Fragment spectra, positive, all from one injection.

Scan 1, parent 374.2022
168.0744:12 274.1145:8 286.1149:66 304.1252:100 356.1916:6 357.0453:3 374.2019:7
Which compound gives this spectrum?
C21H26F2N3O+ fits the precursor and fragments; [M+H]+ of C21H25F2N3O. Structure not assigned. Observed at 4.9 min.
Peaks: 168.0744 C10H10F2+• | 274.1145 C15H14F2N3+ | 286.1149 C16H14F2N3+ loss of C5H12O | 304.1252 C16H16F2N3O+ loss of C5H10 | 356.1916 C21H24F2N3+ loss of H2O | 374.2019 precursor

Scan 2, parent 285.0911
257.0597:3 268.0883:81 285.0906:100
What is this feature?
Formula only (level 4): C20H12O2, [M+H]+. Observed at 8.8 min.
Peaks: 268.0883 C20H12O+• | 285.0906 precursor

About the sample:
Organism or sample type: Homo sapiens
Mass spectrometer: LTQ Orbitrap Velos
Extract: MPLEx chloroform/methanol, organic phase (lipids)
Strain: Calu-3
Method: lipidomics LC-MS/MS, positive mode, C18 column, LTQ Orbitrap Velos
Time: 7 h
Material: cultured lung cells, lipid extract
Treatment: mock infection
Title: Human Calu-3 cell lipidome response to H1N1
